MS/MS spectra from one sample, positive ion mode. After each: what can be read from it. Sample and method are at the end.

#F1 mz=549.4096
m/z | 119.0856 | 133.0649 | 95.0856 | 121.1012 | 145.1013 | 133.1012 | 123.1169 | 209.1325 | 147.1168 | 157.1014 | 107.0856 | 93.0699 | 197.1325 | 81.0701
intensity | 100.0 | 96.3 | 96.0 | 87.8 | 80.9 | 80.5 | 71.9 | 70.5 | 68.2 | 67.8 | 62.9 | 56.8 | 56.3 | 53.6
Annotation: Tentative composition C40H53O+. (p = 0.76). Eluted at 11.0 min.
Peak assignments: 209.1325 C16H17+; 197.1325 C15H17+; 157.1014 C12H13+; 147.1168 C11H15+; 145.1013 C11H13+; 133.1012 C10H13+; 133.0649 C9H9O+; 123.1169 C9H15+; 121.1012 C9H13+; 119.0856 C9H11+; 107.0856 C8H11+; 95.0856 C7H11+; 93.0699 C7H9+; 81.0701 C6H9+

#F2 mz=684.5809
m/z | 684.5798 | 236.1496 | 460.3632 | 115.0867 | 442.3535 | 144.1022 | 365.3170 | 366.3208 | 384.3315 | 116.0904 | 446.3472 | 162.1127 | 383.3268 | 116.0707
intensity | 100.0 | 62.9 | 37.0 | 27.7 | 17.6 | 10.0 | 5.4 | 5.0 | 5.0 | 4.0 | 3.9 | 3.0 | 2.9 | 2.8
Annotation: Lipid: DGTS 30:0 (C40H77NO7, [M+H]+). Sum composition; the individual chains are not resolved. Eluted at 11.1 min.
Peak assignments: 684.5798 C40H78NO7+ precursor; 460.3632 C25H50NO6+; 446.3472 C24H48NO6+; 442.3535 C25H48NO5+; 236.1496 C10H22NO5+; 162.1127 C7H16NO3+; 144.1022 C7H14NO2+; 116.0707 C5H10NO2+

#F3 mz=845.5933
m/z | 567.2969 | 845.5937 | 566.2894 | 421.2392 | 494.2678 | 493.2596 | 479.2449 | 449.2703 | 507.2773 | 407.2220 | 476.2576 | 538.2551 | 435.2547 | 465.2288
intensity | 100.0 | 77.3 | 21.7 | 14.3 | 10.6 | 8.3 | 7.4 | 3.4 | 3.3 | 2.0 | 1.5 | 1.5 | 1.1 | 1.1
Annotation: Unknown. Eluted at 11.6 min.

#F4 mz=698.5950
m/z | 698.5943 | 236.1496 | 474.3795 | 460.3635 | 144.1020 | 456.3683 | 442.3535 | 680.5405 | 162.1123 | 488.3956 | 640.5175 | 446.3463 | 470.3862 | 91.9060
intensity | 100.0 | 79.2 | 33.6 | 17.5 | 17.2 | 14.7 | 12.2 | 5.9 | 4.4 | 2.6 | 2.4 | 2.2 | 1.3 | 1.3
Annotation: [M+H]+ of DGTS 31:0, C41H79NO7 (rule-based lipid annotation). Sum composition; the individual chains are not resolved. Eluted at 11.1 min.
Peak assignments: 698.5943 C41H80NO7+ precursor; 474.3795 C26H52NO6+; 460.3635 C25H50NO6+; 456.3683 C26H50NO5+; 442.3535 C25H48NO5+; 236.1496 C10H22NO5+; 162.1123 C7H16NO3+; 144.1020 C7H14NO2+

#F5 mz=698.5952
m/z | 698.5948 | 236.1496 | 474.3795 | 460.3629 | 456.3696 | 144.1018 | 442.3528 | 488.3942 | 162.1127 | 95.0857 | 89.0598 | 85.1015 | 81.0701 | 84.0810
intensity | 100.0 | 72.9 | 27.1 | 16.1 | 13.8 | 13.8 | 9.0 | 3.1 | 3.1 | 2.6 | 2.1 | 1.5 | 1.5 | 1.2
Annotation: Fragments are those of a DGTS or DGTA betaine lipid. Mass fits DGTS 31:0, C41H79NO7, as [M+H]+. Eluted at 10.8 min.
Peak assignments: 698.5948 C41H80NO7+ precursor; 488.3942 C27H54NO6+; 474.3795 C26H52NO6+; 460.3629 C25H50NO6+; 456.3696 C26H50NO5+; 442.3528 C25H48NO5+; 236.1496 C10H22NO5+; 162.1127 C7H16NO3+; 144.1018 C7H14NO2+

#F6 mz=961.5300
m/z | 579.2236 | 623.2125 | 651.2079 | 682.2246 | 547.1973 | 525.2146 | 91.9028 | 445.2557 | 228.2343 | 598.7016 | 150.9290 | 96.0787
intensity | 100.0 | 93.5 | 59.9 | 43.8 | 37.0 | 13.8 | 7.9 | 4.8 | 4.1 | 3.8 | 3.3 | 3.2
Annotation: Unassigned. Eluted at 12.7 min.

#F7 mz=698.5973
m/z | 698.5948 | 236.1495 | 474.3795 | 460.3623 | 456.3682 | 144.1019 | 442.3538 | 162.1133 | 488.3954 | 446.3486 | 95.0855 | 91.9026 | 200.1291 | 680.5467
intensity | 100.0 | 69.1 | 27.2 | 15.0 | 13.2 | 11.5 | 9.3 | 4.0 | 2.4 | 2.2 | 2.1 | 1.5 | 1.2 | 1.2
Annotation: Fragments are those of a DGTS or DGTA betaine lipid. Mass fits DGTS 31:0, C41H79NO7, as [M+H]+. Eluted at 10.9 min.
Peak assignments: 698.5948 C41H80NO7+ precursor; 474.3795 C26H52NO6+; 460.3623 C25H50NO6+; 456.3682 C26H50NO5+; 442.3538 C25H48NO5+; 236.1495 C10H22NO5+; 162.1133 C7H16NO3+; 144.1019 C7H14NO2+

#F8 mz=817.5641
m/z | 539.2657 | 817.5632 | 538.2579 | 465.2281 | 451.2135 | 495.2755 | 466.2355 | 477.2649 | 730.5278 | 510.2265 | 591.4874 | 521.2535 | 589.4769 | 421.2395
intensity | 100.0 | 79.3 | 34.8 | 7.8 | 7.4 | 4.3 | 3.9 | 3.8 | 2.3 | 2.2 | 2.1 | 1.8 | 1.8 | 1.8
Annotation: Not annotated. Eluted at 12.3 min.

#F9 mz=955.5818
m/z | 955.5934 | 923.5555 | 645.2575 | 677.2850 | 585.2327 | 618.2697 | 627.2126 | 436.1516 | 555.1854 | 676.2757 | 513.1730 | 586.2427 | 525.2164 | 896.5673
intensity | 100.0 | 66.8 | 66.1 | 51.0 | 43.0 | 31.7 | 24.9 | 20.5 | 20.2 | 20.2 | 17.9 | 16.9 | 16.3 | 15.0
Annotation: No confident match or formula. Eluted at 12.1 min.

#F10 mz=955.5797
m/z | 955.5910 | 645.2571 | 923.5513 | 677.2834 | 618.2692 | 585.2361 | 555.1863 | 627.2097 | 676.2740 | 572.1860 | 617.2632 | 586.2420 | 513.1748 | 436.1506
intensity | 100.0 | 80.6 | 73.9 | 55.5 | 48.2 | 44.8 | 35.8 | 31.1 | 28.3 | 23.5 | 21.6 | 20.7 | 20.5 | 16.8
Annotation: Unknown. Eluted at 12.1 min.

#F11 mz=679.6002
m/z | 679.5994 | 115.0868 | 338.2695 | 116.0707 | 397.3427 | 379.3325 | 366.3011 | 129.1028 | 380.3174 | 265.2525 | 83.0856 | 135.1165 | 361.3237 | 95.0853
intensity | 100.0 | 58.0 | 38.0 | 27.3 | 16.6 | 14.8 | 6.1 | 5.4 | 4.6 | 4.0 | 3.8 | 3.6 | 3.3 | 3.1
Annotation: C41H79N2O5+; most likely C41H78N2O5 as [M+H]+. No structure assigned. Likely class: Carboxylic acids and derivatives. (p = 0.93). Eluted at 12.6 min.
Possible structures for C41H78N2O5 [M+H]+ (probability): 0.10 CCCCCCCCC=CCCCCCCCC(=O)OC(CCCCCCCCCCCCCCC)CC(=O)NC(CCCN)C(=O)O (in silico); 0.10 CCCCCCCCC=CCCCCCCCC(=O)OC(CCCCCCCCC)CCCCCCCC(=O)NC(CCCN)C(=O)O; 0.80 other
Peak assignments: 679.5994 C41H79N2O5+ precursor; 397.3427 C23H45N2O3+; 380.3174 C23H42NO3+; 379.3325 C23H43N2O2+; 366.3011 C22H40NO3+; 338.2695 C20H36NO3+; 265.2525 C18H33O+; 135.1165 C10H15+; 129.1028 C6H13N2O+; 116.0707 C5H10NO2+; 115.0868 C5H11N2O+; 95.0853 C7H11+; 83.0856 C6H11+

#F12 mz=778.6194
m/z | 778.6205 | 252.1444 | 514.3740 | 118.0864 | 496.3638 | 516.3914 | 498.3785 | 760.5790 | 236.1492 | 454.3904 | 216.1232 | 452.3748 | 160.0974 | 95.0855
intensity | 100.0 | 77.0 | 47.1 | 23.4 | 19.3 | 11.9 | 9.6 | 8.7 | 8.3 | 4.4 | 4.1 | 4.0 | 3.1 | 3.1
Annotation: Not annotated. Eluted at 11.0 min.

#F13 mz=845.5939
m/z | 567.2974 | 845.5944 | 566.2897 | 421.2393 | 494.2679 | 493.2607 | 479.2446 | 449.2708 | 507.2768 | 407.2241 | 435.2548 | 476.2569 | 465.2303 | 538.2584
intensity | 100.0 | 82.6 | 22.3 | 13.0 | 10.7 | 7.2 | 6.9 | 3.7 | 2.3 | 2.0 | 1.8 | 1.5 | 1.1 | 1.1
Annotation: No annotation. Eluted at 11.3 min.

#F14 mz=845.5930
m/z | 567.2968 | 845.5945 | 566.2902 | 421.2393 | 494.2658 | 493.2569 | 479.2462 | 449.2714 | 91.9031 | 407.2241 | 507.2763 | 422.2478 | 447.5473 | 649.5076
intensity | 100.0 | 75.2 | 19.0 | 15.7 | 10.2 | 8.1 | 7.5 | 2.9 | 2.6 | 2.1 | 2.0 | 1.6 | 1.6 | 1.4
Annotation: Unassigned. Eluted at 11.9 min.

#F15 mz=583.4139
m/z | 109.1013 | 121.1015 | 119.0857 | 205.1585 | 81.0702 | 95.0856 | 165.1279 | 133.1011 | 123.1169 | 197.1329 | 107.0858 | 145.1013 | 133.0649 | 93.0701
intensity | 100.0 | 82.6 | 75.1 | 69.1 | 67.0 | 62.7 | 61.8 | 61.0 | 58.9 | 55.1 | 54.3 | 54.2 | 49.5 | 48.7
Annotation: Level 3: related to the [M+H]+ ion of Astaxanthin, CC(C=CC=C(C)C=CC1C(C)C(=O)C(=O)CC1(C)C)=CC=CC=C(C)C=CC=C(C)C=CC1C(C)C(=O)C(=O)CC1(C)C, with +H2 -O (-13.9793 Da). 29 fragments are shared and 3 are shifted. Likely C40H54O3, observed as [M+H]+. The link is tentative. Eluted at 11.0 min.
Peak assignments: 197.1329 C15H17+; 145.1013 C11H13+; 133.1011 C10H13+; 133.0649 C9H9O+; 123.1169 C9H15+; 121.1015 C9H13+; 119.0857 C9H11+; 109.1013 C8H13+; 107.0858 C8H11+; 95.0856 C7H11+; 93.0701 C7H9+; 81.0702 C6H9+

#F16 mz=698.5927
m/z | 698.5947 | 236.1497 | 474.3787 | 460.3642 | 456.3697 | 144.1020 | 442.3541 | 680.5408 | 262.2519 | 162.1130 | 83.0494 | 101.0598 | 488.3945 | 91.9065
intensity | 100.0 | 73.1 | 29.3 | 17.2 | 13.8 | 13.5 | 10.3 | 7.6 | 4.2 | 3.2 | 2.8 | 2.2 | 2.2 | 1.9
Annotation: Lipid: DGTS 31:0 (C41H79NO7, [M+H]+). Eluted at 11.2 min.
Peak assignments: 698.5947 C41H80NO7+ precursor; 474.3787 C26H52NO6+; 460.3642 C25H50NO6+; 456.3697 C26H50NO5+; 442.3541 C25H48NO5+; 236.1497 C10H22NO5+; 162.1130 C7H16NO3+; 144.1020 C7H14NO2+

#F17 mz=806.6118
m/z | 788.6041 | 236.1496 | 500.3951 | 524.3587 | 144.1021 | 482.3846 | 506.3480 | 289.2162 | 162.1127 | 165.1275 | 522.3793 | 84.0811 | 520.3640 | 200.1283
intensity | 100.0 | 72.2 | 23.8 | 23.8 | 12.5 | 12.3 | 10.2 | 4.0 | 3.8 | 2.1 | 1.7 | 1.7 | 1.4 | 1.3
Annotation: No confident match or formula. Eluted at 12.1 min.

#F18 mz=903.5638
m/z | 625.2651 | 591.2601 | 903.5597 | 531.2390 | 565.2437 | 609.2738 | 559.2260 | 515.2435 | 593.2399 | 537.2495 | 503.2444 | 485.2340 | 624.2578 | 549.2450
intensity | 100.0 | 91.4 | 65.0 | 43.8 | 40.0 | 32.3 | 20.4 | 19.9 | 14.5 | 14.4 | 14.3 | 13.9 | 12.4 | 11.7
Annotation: C55H75N4O7+; most likely C55H74N4O7 as [M+H]+. No structure assigned. Likely class: Tetrapyrroles and derivatives. (p = 0.95). Eluted at 12.3 min.
Peak assignments: 903.5597 C55H75N4O7+ precursor; 625.2651 C35H37N4O7+; 624.2578 C35H36N4O7+•; 609.2738 C35H37N4O6+; 593.2399 C34H33N4O6+; 591.2601 C35H35N4O5+; 565.2437 C33H33N4O5+; 537.2495 C32H33N4O4+

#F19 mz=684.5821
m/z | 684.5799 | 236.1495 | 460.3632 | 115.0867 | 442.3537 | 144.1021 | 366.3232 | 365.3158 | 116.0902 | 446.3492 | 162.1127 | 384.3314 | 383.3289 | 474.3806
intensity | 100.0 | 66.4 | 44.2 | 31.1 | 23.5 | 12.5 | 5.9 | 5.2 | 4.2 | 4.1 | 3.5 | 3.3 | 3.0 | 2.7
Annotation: C40H78NO7+; most likely C40H77NO7 as [M+H]+. No structure assigned. Likely class: Glycerolipids. (p = 0.96). Eluted at 11.1 min.
Peak assignments: 684.5799 C40H78NO7+ precursor; 474.3806 C26H52NO6+; 460.3632 C25H50NO6+; 446.3492 C24H48NO6+; 442.3537 C25H48NO5+; 236.1495 C10H22NO5+; 162.1127 C7H16NO3+; 144.1021 C7H14NO2+

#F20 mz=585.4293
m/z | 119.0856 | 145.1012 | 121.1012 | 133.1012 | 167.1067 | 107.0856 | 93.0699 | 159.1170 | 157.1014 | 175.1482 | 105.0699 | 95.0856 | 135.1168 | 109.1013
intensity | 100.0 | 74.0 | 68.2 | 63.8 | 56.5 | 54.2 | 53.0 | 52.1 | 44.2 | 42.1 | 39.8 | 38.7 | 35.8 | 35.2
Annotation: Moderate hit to Antheraxanthin, CC(C=CC=C(C)C=CC1=C(C)CC(O)CC1(C)C)=CC=CC=C(C)C=CC=C(C)C=CC12OC1(C)CC(O)CC2(C)C; C40H56O3 as [M+H]+. The formula is firmer than the structure. Compound class: Prenol lipids. Eluted at 10.8 min.
Peak assignments: 175.1482 C13H19+; 159.1170 C12H15+; 157.1014 C12H13+; 145.1012 C11H13+; 135.1168 C10H15+; 133.1012 C10H13+; 121.1012 C9H13+; 119.0856 C9H11+; 109.1013 C8H13+; 107.0856 C8H11+; 105.0699 C8H9+; 95.0856 C7H11+; 93.0699 C7H9+

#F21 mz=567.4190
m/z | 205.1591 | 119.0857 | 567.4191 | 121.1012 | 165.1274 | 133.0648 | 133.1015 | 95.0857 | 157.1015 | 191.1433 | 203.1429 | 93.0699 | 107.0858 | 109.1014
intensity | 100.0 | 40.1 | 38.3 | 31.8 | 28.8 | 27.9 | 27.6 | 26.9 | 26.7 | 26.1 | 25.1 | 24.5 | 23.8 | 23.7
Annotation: Composition C40H55O2+; not identified further. Likely class: Prenol lipids. (p = 0.99). Eluted at 11.4 min.
Peak assignments: 567.4191 C40H55O2+ precursor; 205.1591 C14H21O+; 203.1429 C14H19O+; 191.1433 C13H19O+; 165.1274 C11H17O+; 157.1015 C12H13+; 133.1015 C10H13+; 133.0648 C9H9O+; 121.1012 C9H13+; 119.0857 C9H11+; 109.1014 C8H13+; 107.0858 C8H11+; 95.0857 C7H11+; 93.0699 C7H9+

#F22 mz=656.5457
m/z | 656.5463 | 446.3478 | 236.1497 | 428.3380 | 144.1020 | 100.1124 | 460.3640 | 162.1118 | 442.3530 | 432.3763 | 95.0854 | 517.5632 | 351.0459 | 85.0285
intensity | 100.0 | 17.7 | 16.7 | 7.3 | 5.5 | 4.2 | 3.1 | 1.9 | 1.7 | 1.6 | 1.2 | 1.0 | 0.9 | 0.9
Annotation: [M+H]+ of DGTS 28:0, C38H73NO7 (rule-based lipid annotation). Eluted at 12.7 min.
Peak assignments: 656.5463 C38H74NO7+ precursor; 460.3640 C25H50NO6+; 446.3478 C24H48NO6+; 442.3530 C25H48NO5+; 428.3380 C24H46NO5+; 236.1497 C10H22NO5+; 162.1118 C7H16NO3+; 144.1020 C7H14NO2+; 100.1124 C6H14N+; 95.0854 C7H11+; 85.0285 C4H5O2+

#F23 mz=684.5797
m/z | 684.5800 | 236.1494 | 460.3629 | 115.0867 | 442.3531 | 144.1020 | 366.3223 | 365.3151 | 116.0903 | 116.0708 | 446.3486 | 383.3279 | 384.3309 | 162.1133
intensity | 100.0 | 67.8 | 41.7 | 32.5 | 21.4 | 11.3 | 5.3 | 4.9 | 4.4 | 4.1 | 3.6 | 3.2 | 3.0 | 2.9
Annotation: [M+H]+ of DGTS 30:0, C40H77NO7 (rule-based lipid annotation). Eluted at 11.0 min.
Peak assignments: 684.5800 C40H78NO7+ precursor; 460.3629 C25H50NO6+; 446.3486 C24H48NO6+; 442.3531 C25H48NO5+; 236.1494 C10H22NO5+; 162.1133 C7H16NO3+; 144.1020 C7H14NO2+; 116.0708 C5H10NO2+

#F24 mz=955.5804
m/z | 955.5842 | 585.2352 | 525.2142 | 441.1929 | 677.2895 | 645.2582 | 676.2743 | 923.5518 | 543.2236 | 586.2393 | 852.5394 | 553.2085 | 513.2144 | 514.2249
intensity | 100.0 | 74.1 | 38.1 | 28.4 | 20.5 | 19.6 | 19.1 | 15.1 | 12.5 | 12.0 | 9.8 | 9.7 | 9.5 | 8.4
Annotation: Unknown. Eluted at 12.2 min.

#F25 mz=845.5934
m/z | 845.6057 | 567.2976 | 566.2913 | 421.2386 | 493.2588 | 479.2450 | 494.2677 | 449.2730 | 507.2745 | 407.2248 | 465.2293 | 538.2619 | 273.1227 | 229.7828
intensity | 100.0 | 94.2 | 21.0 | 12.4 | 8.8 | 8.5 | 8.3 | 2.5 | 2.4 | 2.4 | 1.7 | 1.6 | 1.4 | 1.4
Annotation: Unassigned. Eluted at 11.2 min.

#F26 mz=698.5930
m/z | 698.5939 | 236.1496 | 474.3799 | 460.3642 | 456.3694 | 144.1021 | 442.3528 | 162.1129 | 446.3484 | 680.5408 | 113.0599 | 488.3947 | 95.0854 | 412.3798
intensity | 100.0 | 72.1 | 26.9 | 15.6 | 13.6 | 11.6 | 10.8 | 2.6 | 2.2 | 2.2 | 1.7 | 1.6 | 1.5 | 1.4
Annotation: Level 3: DGTS 31:0 | C41H79NO7 | [M+H]+. Eluted at 11.1 min.
Peak assignments: 698.5939 C41H80NO7+ precursor; 474.3799 C26H52NO6+; 460.3642 C25H50NO6+; 456.3694 C26H50NO5+; 442.3528 C25H48NO5+; 236.1496 C10H22NO5+; 144.1021 C7H14NO2+

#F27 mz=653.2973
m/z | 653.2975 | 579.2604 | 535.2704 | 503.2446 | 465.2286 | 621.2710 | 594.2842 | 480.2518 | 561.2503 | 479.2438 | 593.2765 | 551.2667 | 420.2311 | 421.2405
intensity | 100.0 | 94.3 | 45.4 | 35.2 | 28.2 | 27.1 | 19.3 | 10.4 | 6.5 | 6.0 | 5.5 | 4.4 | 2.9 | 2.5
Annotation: C37H41N4O7+; most likely C37H40N4O7 as [M+H]+. No structure assigned. Likely class: Tetrapyrroles and derivatives. (p = 0.96). Eluted at 10.8 min.
Possible structures for C37H40N4O7 [M+H]+ (probability): 0.16 C=Cc1c(C)c2cc3nc(c4c5nc(cc6[nH]c(cc1[nH]2)c(C)c6CC)C(C)=C5C(=O)OC4(OC)C(=O)OC)C(CCC(=O)OC)C3C; 0.16 C=Cc1c2[nH]c(c1C)C=C1N=C(C(=C(O)C(=O)OC)C3=NC(=CC4=NC(=C2)C(C)=C4CC)C(C)=C3C(=O)OC)C(CCC(=O)OC)C1C; 0.03 CCC1=C(C=O)c2cc3[nH]c(cc4nc(c5c6[nH]c(cc1n2)c(C)c6C(=O)C5(OC)C(=O)OC)C(CCC(=O)OC)C4C)c(C)c3CC (in silico); 0.65 other
Peak assignments: 653.2975 C37H41N4O7+ precursor; 621.2710 C36H37N4O6+ (loss of CH4O); 593.2765 C35H37N4O5+ (loss of C2H4O2); 579.2604 C34H35N4O5+ (loss of C3H6O2); 561.2503 C34H33N4O4+ (loss of C3H8O3); 551.2667 C33H35N4O4+

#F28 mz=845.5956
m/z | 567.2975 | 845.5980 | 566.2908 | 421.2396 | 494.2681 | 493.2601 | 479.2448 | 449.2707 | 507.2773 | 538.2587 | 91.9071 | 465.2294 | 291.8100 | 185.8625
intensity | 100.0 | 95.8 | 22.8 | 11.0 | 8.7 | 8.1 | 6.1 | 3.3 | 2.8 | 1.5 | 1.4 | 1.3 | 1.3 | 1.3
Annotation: Unknown. Eluted at 11.2 min.

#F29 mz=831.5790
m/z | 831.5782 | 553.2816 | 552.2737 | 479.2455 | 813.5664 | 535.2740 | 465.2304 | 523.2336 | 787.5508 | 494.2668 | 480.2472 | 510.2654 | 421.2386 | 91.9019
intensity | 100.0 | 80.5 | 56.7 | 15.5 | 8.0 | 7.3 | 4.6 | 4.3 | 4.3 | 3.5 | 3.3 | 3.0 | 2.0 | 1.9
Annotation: Unassigned. Eluted at 11.4 min.

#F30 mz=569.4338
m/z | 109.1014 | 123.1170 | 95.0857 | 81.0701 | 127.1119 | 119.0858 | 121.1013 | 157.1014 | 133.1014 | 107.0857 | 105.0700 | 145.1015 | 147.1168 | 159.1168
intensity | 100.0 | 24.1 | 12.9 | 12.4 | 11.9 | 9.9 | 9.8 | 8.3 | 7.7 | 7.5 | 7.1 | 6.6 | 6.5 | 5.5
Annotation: Composition C40H57O2+; not identified further. (p = 1.00). Eluted at 11.3 min.
Peak assignments: 159.1168 C12H15+; 157.1014 C12H13+; 147.1168 C11H15+; 145.1015 C11H13+; 133.1014 C10H13+; 127.1119 C8H15O+; 123.1170 C9H15+; 121.1013 C9H13+; 119.0858 C9H11+; 109.1014 C8H13+; 107.0857 C8H11+; 105.0700 C8H9+; 95.0857 C7H11+; 81.0701 C6H9+

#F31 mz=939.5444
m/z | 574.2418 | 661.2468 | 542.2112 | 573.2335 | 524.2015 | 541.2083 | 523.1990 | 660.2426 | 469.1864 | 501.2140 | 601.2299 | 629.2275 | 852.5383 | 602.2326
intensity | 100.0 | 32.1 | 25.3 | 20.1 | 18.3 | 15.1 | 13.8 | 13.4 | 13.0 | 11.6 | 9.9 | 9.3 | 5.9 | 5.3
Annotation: No annotation. Eluted at 12.4 min.

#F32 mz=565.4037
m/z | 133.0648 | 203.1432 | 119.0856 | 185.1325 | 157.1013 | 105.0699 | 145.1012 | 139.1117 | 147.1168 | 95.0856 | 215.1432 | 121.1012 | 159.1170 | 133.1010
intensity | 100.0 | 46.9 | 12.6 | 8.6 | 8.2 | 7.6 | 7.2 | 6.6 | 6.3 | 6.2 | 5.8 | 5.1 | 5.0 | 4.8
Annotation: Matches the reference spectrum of Canthaxanthin (Euglenanone). Formula C40H52O2, ion [M+H]+, structure C(=CC1=C(C)C(=O)CCC1(C)C)C(C)=CC=CC(C)=CC=CC=C(C)C=CC=C(C)C=CC1=C(C)C(=O)CCC1(C)C. Compound class: Lipids and lipid-like molecules > Prenol lipids. Eluted at 11.0 min.
Peak assignments: 215.1432 C15H19O+; 203.1432 C14H19O+; 185.1325 C14H17+; 159.1170 C12H15+; 157.1013 C12H13+; 147.1168 C11H15+; 145.1012 C11H13+; 139.1117 C9H15O+; 133.1010 C10H13+; 133.0648 C9H9O+; 121.1012 C9H13+; 119.0856 C9H11+; 105.0699 C8H9+; 95.0856 C7H11+

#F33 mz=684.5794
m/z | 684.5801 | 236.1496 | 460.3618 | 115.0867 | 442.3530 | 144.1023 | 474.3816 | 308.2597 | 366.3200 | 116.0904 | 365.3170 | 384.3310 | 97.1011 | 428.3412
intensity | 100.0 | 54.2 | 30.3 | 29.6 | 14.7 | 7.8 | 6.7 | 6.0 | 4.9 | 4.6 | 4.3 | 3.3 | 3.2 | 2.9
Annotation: Fragments are those of a DGTS or DGTA betaine lipid. Mass fits DGTS 30:0, C40H77NO7, as [M+H]+. Eluted at 11.5 min.
Peak assignments: 684.5801 C40H78NO7+ precursor; 474.3816 C26H52NO6+; 460.3618 C25H50NO6+; 442.3530 C25H48NO5+; 308.2597 C19H34NO2+; 236.1496 C10H22NO5+; 144.1023 C7H14NO2+; 97.1011 C7H13+

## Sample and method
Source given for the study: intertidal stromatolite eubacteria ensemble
Acquired on: Q Exactive
Preparation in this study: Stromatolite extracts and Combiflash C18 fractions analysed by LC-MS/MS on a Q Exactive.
Flag: 7
Material: stromatolite
Setting: intertidal pool
Project: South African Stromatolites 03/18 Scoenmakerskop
